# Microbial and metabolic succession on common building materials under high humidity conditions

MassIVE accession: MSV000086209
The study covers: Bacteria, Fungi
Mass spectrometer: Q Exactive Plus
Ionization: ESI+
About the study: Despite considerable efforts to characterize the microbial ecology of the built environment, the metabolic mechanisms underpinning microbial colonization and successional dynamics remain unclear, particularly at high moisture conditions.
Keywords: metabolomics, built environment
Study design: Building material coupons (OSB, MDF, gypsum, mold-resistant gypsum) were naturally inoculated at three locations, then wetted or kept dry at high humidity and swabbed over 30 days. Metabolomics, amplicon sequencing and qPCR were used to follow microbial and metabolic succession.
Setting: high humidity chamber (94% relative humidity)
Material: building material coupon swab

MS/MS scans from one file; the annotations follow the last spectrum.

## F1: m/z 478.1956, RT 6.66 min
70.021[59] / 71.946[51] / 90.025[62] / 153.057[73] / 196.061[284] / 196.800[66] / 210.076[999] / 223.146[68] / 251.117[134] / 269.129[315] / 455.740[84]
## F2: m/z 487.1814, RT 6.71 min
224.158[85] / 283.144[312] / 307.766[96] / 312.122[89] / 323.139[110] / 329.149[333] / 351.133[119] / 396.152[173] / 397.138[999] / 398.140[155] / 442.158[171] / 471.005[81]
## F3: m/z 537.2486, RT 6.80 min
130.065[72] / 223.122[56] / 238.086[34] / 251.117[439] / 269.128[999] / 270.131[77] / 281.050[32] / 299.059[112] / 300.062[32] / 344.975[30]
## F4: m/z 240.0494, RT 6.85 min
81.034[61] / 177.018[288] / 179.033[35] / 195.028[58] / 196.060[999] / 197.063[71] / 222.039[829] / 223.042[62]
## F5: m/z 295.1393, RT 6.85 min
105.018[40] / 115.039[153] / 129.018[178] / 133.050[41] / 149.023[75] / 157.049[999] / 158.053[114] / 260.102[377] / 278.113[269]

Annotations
F1 (478.1956): No confident match or formula.
F2 (487.1814): Unknown.
F3 (537.2486): The ion is C32H33N4O4+. Confidence 0.96.
Fragment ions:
- 130.065 C9H8N+
- 223.122 C15H15N2+
- 251.117 C16H15N2O+
- 269.128 C16H17N2O2+
F4 (240.0494): The ion is C10H10NO6+. Confidence 0.95.
Fragment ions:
- 81.034 C5H5O+ (loss of C5H5NO5)
- 177.018 C9H5O4+ (loss of CH5NO2)
- 195.028 C9H7O5+ (loss of CH3NO)
- 196.060 C9H10NO4+ (loss of CO2)
- 222.039 C10H8NO5+ (loss of H2O)
F5 (295.1393): Formula only (level 4): C13H18N4O4, [M+H]+.
Fragment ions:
- 115.039 C5H7O3+ (loss of C8H12N4O)
- 129.018 C5H5O4+ (loss of C8H14N4)
- 133.050 C5H9O4+ (loss of C8H10N4)
- 149.023 C8H5O3+ (loss of C5H14N4O)
- 157.049 C7H9O4+ (loss of C6H10N4)
- 260.102 C13H14N3O3+ (loss of H2O + NH3)
- 278.113 C13H16N3O4+ (loss of NH3)
